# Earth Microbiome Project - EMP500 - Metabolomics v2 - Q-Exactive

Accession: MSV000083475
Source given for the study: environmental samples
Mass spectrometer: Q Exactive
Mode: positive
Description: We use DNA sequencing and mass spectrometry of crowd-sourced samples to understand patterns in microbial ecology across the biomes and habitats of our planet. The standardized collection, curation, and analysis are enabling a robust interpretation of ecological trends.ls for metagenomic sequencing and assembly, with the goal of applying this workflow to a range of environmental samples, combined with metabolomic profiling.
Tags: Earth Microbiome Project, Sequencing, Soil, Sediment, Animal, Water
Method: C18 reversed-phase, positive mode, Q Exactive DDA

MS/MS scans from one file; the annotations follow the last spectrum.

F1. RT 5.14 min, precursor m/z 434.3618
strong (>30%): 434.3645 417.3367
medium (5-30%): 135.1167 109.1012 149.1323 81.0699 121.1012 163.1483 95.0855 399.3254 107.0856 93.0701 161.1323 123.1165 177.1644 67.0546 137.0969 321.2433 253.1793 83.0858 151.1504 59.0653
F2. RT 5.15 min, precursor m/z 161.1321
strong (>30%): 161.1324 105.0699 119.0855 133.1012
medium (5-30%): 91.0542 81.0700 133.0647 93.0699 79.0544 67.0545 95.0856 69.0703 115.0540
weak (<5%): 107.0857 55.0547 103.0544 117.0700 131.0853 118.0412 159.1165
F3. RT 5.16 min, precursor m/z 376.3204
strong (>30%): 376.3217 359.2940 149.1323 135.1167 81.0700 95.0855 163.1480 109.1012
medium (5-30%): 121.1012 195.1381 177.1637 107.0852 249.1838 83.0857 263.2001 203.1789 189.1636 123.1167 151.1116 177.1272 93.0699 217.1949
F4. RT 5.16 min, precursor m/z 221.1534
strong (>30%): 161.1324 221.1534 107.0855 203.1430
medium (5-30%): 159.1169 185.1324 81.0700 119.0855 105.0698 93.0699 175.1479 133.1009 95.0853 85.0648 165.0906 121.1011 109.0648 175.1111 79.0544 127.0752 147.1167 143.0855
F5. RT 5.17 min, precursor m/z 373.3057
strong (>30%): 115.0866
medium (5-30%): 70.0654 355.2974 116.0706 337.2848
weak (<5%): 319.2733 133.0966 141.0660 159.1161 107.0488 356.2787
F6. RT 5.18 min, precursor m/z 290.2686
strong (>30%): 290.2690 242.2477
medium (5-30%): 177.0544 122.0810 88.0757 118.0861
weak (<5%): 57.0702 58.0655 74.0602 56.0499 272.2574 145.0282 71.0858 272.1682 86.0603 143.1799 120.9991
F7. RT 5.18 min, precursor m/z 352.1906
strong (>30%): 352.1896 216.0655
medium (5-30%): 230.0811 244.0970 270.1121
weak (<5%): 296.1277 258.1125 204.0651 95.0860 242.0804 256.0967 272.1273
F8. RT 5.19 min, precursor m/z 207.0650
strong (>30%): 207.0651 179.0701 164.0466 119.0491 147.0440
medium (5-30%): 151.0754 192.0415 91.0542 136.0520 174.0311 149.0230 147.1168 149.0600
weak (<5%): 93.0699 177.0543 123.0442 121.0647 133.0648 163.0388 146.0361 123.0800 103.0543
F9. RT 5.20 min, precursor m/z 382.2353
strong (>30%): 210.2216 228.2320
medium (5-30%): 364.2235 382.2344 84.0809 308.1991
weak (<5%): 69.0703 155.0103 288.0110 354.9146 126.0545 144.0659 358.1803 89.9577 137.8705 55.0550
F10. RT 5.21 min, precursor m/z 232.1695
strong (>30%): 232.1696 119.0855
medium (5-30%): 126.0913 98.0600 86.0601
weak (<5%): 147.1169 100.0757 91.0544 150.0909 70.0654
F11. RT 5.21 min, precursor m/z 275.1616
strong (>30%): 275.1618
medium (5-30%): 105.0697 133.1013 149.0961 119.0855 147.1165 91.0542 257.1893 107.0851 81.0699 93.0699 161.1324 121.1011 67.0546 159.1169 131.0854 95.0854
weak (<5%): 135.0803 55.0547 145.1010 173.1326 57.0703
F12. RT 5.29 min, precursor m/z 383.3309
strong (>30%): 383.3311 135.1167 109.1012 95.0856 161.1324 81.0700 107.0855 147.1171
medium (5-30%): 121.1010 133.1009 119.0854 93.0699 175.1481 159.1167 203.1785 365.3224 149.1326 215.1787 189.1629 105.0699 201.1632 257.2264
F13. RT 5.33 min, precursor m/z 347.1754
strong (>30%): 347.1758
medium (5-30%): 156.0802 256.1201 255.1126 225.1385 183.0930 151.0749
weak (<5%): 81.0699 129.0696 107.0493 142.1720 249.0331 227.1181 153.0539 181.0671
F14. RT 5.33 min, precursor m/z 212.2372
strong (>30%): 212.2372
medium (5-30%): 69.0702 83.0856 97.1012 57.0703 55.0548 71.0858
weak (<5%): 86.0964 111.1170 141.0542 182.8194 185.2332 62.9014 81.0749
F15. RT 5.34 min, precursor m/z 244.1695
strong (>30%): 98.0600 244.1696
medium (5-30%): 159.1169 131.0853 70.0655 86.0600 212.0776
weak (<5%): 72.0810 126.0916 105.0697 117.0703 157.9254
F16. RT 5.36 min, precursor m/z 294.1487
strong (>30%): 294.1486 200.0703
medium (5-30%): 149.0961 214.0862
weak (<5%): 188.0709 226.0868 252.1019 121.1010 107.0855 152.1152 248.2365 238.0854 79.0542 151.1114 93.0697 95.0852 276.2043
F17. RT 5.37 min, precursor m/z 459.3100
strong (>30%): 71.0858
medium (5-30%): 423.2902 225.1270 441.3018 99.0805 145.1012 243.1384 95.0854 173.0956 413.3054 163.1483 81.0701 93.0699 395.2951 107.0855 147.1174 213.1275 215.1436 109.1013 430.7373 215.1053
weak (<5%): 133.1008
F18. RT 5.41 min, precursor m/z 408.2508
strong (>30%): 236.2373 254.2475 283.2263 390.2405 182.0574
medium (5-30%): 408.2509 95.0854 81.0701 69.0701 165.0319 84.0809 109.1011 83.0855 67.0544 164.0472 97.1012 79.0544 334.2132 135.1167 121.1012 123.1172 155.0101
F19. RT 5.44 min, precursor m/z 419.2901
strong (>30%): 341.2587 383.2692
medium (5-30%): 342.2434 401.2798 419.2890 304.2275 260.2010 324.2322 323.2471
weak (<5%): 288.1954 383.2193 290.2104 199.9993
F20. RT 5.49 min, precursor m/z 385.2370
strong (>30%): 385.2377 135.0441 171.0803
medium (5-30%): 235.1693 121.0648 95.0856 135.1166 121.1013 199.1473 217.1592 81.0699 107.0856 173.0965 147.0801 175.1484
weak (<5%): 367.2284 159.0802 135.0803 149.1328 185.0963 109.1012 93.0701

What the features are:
F1 (434.3618): Tentative composition C27H48NO3+. Likely class: Steroids and steroid derivatives.
Fragment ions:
  67.0546 = C5H7+
  81.0699 = C6H9+
  83.0858 = C6H11+
  93.0701 = C7H9+
  95.0855 = C7H11+
  107.0856 = C8H11+
  109.1012 = C8H13+
  121.1012 = C9H13+
  123.1165 = C9H15+
  135.1167 = C10H15+
  137.0969 = C9H13O+
  149.1323 = C11H17+
  161.1323 = C12H17+
  163.1483 = C12H19+
  177.1644 = C13H21+
  253.1793 = C15H25O3+ (C12H23N lost)
  321.2433 = C20H33O3+ (C7H15N lost)
  399.3254 = C27H43O2+ (H2O + NH3 lost)
  417.3367 = C27H45O3+ (NH3 lost)
  434.3645 = C27H48NO3+ (precursor)
F2 (161.1321): The ion is C12H17+.
Fragment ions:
  55.0547 = C4H7+ (C8H10 lost)
  67.0545 = C5H7+ (C7H10 lost)
  69.0703 = C5H9+ (C7H8 lost)
  79.0544 = C6H7+ (C6H10 lost)
  81.0700 = C6H9+ (C6H8 lost)
  91.0542 = C7H7+ (C5H10 lost)
  93.0699 = C7H9+ (C5H8 lost)
  95.0856 = C7H11+ (C5H6 lost)
  105.0699 = C8H9+ (C4H8 lost)
  107.0857 = C8H11+ (C4H6 lost)
  119.0855 = C9H11+ (C3H6 lost)
  133.1012 = C10H13+ (C2H4 lost)
  161.1324 = C12H17+ (precursor)
F3 (376.3204): The ion is C24H42NO2+. Likely class: Steroids and steroid derivatives. (p = 1.00).
Fragment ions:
  81.0700 = C6H9+
  83.0857 = C6H11+
  93.0699 = C7H9+
  95.0855 = C7H11+
  107.0852 = C8H11+
  109.1012 = C8H13+
  121.1012 = C9H13+
  123.1167 = C9H15+
  135.1167 = C10H15+
  149.1323 = C11H17+
  151.1116 = C10H15O+
  163.1480 = C12H19+
  177.1272 = C12H17O+ (C12H25NO lost)
  177.1637 = C13H21+ (C11H21NO2 lost)
  189.1636 = C14H21+ (C10H21NO2 lost)
  195.1381 = C12H19O2+ (C12H23N lost)
  203.1789 = C15H23+ (C9H19NO2 lost)
  217.1949 = C16H25+ (C8H17NO2 lost)
  263.2001 = C17H27O2+ (C7H15N lost)
  359.2940 = C24H39O2+ (NH3 lost)
  376.3217 = C24H42NO2+ (precursor)
F4 (221.1534): Ion C14H21O2+, likely [M+H]+ of C14H20O2; structure open. (p = 0.86).
Fragment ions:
  79.0544 = C6H7+ (C8H14O2 lost)
  81.0700 = C6H9+ (C8H12O2 lost)
  85.0648 = C5H9O+ (C9H12O lost)
  93.0699 = C7H9+ (C7H12O2 lost)
  95.0853 = C7H11+ (C7H10O2 lost)
  105.0698 = C8H9+ (C6H12O2 lost)
  107.0855 = C8H11+ (C6H10O2 lost)
  109.0648 = C7H9O+ (C7H12O lost)
  119.0855 = C9H11+ (C5H10O2 lost)
  121.1011 = C9H13+ (C5H8O2 lost)
  127.0752 = C7H11O2+ (C7H10 lost)
  133.1009 = C10H13+ (C4H8O2 lost)
  143.0855 = C11H11+ (C3H10O2 lost)
  147.1167 = C11H15+ (C3H6O2 lost)
  159.1169 = C12H15+ (C2H6O2 lost)
  161.1324 = C12H17+ (C2H4O2 lost)
  165.0906 = C10H13O2+ (C4H8 lost)
  175.1111 = C12H15O+ (C2H6O lost)
  175.1479 = C13H19+ (CH2O2 lost)
  185.1324 = C14H17+ (2 H2O lost)
  203.1430 = C14H19O+ (H2O lost)
  221.1534 = C14H21O2+ (precursor)
F5 (373.3057): Ion C20H41N2O4+, likely [M+H]+ of C20H40N2O4; structure open. Likely class: Carboxylic acids and derivatives.
Fragment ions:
  70.0654 = C4H8N+
  115.0866 = C5H11N2O+
  116.0706 = C5H10NO2+
  337.2848 = C20H37N2O2+ (2 H2O lost)
F6 (290.2686): The ion is C16H36NO3+. (p = 0.91).
Fragment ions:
  56.0499 = C3H6N+
  57.0702 = C4H9+
  58.0655 = C3H8N+
  71.0858 = C5H11+
  74.0602 = C3H8NO+
  86.0603 = C4H8NO+
  88.0757 = C4H10NO+
  118.0861 = C5H12NO2+ (C11H24O lost)
  122.0810 = C4H12NO3+ (C12H24 lost)
  143.1799 = C10H23+ (C6H13NO3 lost)
  242.2477 = C15H32NO+ (CH4O2 lost)
  272.2574 = C16H34NO2+ (H2O lost)
  290.2690 = C16H36NO3+ (precursor)
Chance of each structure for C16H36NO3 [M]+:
  dodecyl-hydroxy-bis(2-hydroxyethyl)azanium, CCCCCCCCCCCC[N+](O)(CCO)CCO (30%)
  none of these (70%)
F7 (352.1906): The ion is C22H26NO3+. (p = 0.99).
Fragment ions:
  216.0655 = C12H10NO3+ (C10H16 lost)
  230.0811 = C13H12NO3+ (C9H14 lost)
  244.0970 = C14H14NO3+ (C8H12 lost)
  258.1125 = C15H16NO3+ (C7H10 lost)
  270.1121 = C16H16NO3+ (C6H10 lost)
  296.1277 = C18H18NO3+ (C4H8 lost)
  352.1896 = C22H26NO3+ (precursor)
F8 (207.0650): Ion C11H11O4+, likely [M+H]+ of C11H10O4; structure open. (p = 0.94).
Fragment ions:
  91.0542 = C7H7+ (C4H4O4 lost)
  93.0699 = C7H9+ (C4H2O4 lost)
  103.0543 = C8H7+ (C3H4O4 lost)
  119.0491 = C8H7O+ (C3H4O3 lost)
  121.0647 = C8H9O+ (C3H2O3 lost)
  123.0442 = C7H7O2+ (C4H4O2 lost)
  123.0800 = C8H11O+ (C3O3 lost)
  133.0648 = C9H9O+ (C2H2O3 lost)
  136.0520 = C8H8O2+•
  147.0440 = C9H7O2+ (C2H4O2 lost)
  149.0230 = C8H5O3+ (C3H6O lost)
  149.0600 = C9H9O2+ (C2H2O2 lost)
  151.0754 = C9H11O2+ (C2O2 lost)
  163.0388 = C9H7O3+ (C2H4O lost)
  164.0466 = C9H8O3+•
  174.0311 = C10H6O3+•
  177.0543 = C10H9O3+ (CH2O lost)
  179.0701 = C10H11O3+ (CO lost)
  192.0415 = C10H8O4+•
  207.0651 = C11H11O4+ (precursor)
F9 (382.2353): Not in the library, but it fragments like LPE O-16:1 offset by -56.0626 = -C4H8. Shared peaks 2, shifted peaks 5. Formula C17H36NO6P, [M+H]+. Likely change: C4H8 fewer (shorter chain). The link is tentative.
Fragment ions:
  55.0550 = C4H7+
  69.0703 = C5H9+
  84.0809 = C5H10N+
  155.0103 = C3H8O5P+
  210.2216 = C14H28N+ (C3H9O6P lost)
  228.2320 = C14H30NO+ (C3H7O5P lost)
  308.1991 = C14H31NO4P+ (C3H6O2 lost)
  364.2235 = C17H35NO5P+ (H2O lost)
  382.2344 = C17H37NO6P+ (precursor)
F10 (232.1695): The ion is C15H22NO+. (p = 1.00).
Fragment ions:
  86.0601 = C4H8NO+ (C11H14 lost)
  91.0544 = C7H7+ (C8H15NO lost)
  98.0600 = C5H8NO+ (C10H14 lost)
  100.0757 = C5H10NO+ (C10H12 lost)
  119.0855 = C9H11+ (C6H11NO lost)
  126.0913 = C7H12NO+ (C8H10 lost)
  147.1169 = C11H15+ (C4H7NO lost)
  232.1696 = C15H22NO+ (precursor)
F11 (275.1616): The ion is C15H24NaO3+. Another ion of the same compound would help confirm this. (p = 0.93).
Fragment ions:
  55.0547 = C4H7+
  57.0703 = C4H9+
  67.0546 = C5H7+
  81.0699 = C6H9+ (C9H15NaO3 lost)
  91.0542 = C7H7+ (C8H17NaO3 lost)
  93.0699 = C7H9+ (C8H15NaO3 lost)
  95.0854 = C7H11+ (C8H13NaO3 lost)
  105.0697 = C8H9+ (C7H15NaO3 lost)
  107.0851 = C8H11+ (C7H13NaO3 lost)
  119.0855 = C9H11+ (C6H13NaO3 lost)
  121.1011 = C9H13+ (C6H11NaO3 lost)
  131.0854 = C10H11+ (C5H13NaO3 lost)
  133.1013 = C10H13+ (C5H11NaO3 lost)
  135.0803 = C9H11O+ (C6H13NaO2 lost)
  145.1010 = C11H13+ (C4H11NaO3 lost)
  147.1165 = C11H15+ (C4H9NaO3 lost)
  149.0961 = C10H13O+ (C5H11NaO2 lost)
  159.1169 = C12H15+ (C3H9NaO3 lost)
  161.1324 = C12H17+ (C3H7NaO3 lost)
  173.1326 = C13H17+ (C2H7NaO3 lost)
  275.1618 = C15H24NaO3+ (precursor)
F12 (383.3309): The ion is C27H43O+.
Fragment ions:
  81.0700 = C6H9+
  93.0699 = C7H9+
  95.0856 = C7H11+
  105.0699 = C8H9+
  107.0855 = C8H11+
  109.1012 = C8H13+
  119.0854 = C9H11+
  121.1010 = C9H13+
  133.1009 = C10H13+
  135.1167 = C10H15+
  147.1171 = C11H15+
  149.1326 = C11H17+
  159.1167 = C12H15+
  161.1324 = C12H17+
  175.1481 = C13H19+
  189.1629 = C14H21+ (C13H22O lost)
  201.1632 = C15H21+ (C12H22O lost)
  203.1785 = C15H23+ (C12H20O lost)
  215.1787 = C16H23+ (C11H20O lost)
  257.2264 = C19H29+ (C8H14O lost)
  383.3311 = C27H43O+ (precursor)
Chance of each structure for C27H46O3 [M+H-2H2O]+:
  Dihydroxycholesterol, CC(CCCC(C)C1CCC2C3CC=C4CC(O)CCC4(C)C3CCC12C)C(O)O (6%)
  CC(CCCC(C)C1CCC2C3CC=C4CC(O)CCC4(C)C3CCC12C)COO (4%)
  none of these (90%)
F13 (347.1754): Tentative composition C22H23N2O2+.
Fragment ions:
  81.0699 = C6H9+
  107.0493 = C7H7O+
  129.0696 = C10H9+
  151.0749 = C9H11O2+ (C13H12N2 lost)
  156.0802 = C11H10N+ (C11H13NO2 lost)
  225.1385 = C15H17N2+ (C7H6O2 lost)
  227.1181 = C14H15N2O+ (C8H8O lost)
  255.1126 = C15H15N2O2+ (C7H8 lost)
  256.1201 = C15H16N2O2+•
  347.1758 = C22H23N2O2+ (precursor)
F14 (212.2372): Ion C14H30N+, likely [M+H]+ of C14H29N; structure open.
Fragment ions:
  55.0548 = C4H7+ (C10H23N lost)
  57.0703 = C4H9+ (C10H21N lost)
  69.0702 = C5H9+ (C9H21N lost)
  71.0858 = C5H11+ (C9H19N lost)
  83.0856 = C6H11+ (C8H19N lost)
  86.0964 = C5H12N+ (C9H18 lost)
  97.1012 = C7H13+ (C7H17N lost)
  111.1170 = C8H15+ (C6H15N lost)
  212.2372 = C14H30N+ (precursor)
Chance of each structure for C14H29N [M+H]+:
  2-methyl-6-octylpiperidine, CCCCCCCCC1CCCC(C)N1 (50%)
  tetradec-13-en-1-amine, C=CCCCCCCCCCCCCN (6%)
  none of these (44%)
F15 (244.1695): Tentative composition C16H22NO+. (p = 0.88).
Fragment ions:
  70.0655 = C4H8N+ (C12H14O lost)
  72.0810 = C4H10N+ (C12H12O lost)
  86.0600 = C4H8NO+ (C12H14 lost)
  98.0600 = C5H8NO+ (C11H14 lost)
  131.0853 = C10H11+ (C6H11NO lost)
  159.1169 = C12H15+ (C4H7NO lost)
  244.1696 = C16H22NO+ (precursor)
F16 (294.1487): Ion C19H20NO2+, likely [M+H]+ of C19H19NO2; structure open. Likely class: Pyridines and derivatives.
Fragment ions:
  121.1010 = C9H13+ (C10H7NO2 lost)
  149.0961 = C10H13O+ (C9H7NO lost)
  188.0709 = C11H10NO2+ (C8H10 lost)
  200.0703 = C12H10NO2+ (C7H10 lost)
  214.0862 = C13H12NO2+ (C6H8 lost)
  226.0868 = C14H12NO2+ (C5H8 lost)
  252.1019 = C16H14NO2+ (C3H6 lost)
  294.1486 = C19H20NO2+ (precursor)
Chance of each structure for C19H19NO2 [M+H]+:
  Citridone A, CC1=CC2(C)Oc3c(-c4ccccc4)c[nH]c(=O)c3C2C1C (13%)
  tersone E, CC1=CC2(C)Oc3ncc(-c4ccccc4)c(O)c3C2C1C (7%)
  none of these (80%)
F17 (459.3100): The ion is C28H43O5+.
Fragment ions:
  71.0858 = C5H11+
  81.0701 = C6H9+
  93.0699 = C7H9+
  95.0854 = C7H11+
  99.0805 = C6H11O+
  107.0855 = C8H11+
  109.1013 = C8H13+
  133.1008 = C10H13+
  145.1012 = C11H13+
  147.1174 = C11H15+
  163.1483 = C12H19+
  173.0956 = C12H13O+
  213.1275 = C15H17O+
  215.1436 = C15H19O+
  225.1270 = C16H17O+
  243.1384 = C16H19O2+
  395.2951 = C27H39O2+ (CH2O2 + H2O lost)
  413.3054 = C27H41O3+ (CH2O2 lost)
  423.2902 = C28H39O3+ (2 H2O lost)
F18 (408.2508): Tentative composition C19H39NO6P+.
Fragment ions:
  67.0544 = C5H7+
  69.0701 = C5H9+
  79.0544 = C6H7+
  81.0701 = C6H9+
  83.0855 = C6H11+
  84.0809 = C5H10N+
  95.0854 = C7H11+
  97.1012 = C7H13+
  109.1011 = C8H13+
  121.1012 = C9H13+
  123.1172 = C9H15+
  135.1167 = C10H15+
  155.0101 = C3H8O5P+
  164.0472 = C5H11NO3P+
  165.0319 = C5H10O4P+
  182.0574 = C5H13NO4P+
  236.2373 = C16H30N+ (C3H9O6P lost)
  254.2475 = C16H32NO+ (C3H7O5P lost)
  283.2263 = C17H31O3+ (C2H8NO3P lost)
  334.2132 = C16H33NO4P+ (C3H6O2 lost)
  390.2405 = C19H37NO5P+ (H2O lost)
  408.2509 = C19H39NO6P+ (precursor)
F19 (419.2901): The ion is C24H39N2O4+. (p = 1.00).
Fragment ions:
  260.2010 = C17H26NO+ (C7H13NO3 lost)
  304.2275 = C19H30NO2+ (C5H9NO2 lost)
  323.2471 = C22H31N2+ (C2H8O4 lost)
  324.2322 = C22H30NO+ (C2H9NO3 lost)
  341.2587 = C22H33N2O+ (C2H6O3 lost)
  342.2434 = C22H32NO2+ (C2H7NO2 lost)
  383.2692 = C24H35N2O2+ (2 H2O lost)
  401.2798 = C24H37N2O3+ (H2O lost)
  419.2890 = C24H39N2O4+ (precursor)
F20 (385.2370): The ion is C24H33O4+. (p = 1.00).
Fragment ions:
  81.0699 = C6H9+
  93.0701 = C7H9+
  95.0856 = C7H11+
  107.0856 = C8H11+
  109.1012 = C8H13+
  121.0648 = C8H9O+
  121.1013 = C9H13+
  135.0441 = C8H7O2+
  135.0803 = C9H11O+
  135.1166 = C10H15+
  147.0801 = C10H11O+
  149.1328 = C11H17+
  159.0802 = C11H11O+
  171.0803 = C12H11O+
  173.0965 = C12H13O+
  175.1484 = C13H19+
  185.0963 = C13H13O+
  199.1473 = C15H19+ (C9H14O4 lost)
  217.1592 = C15H21O+ (C9H12O3 lost)
  235.1693 = C15H23O2+ (C9H10O2 lost)
  385.2377 = C24H33O4+ (precursor)
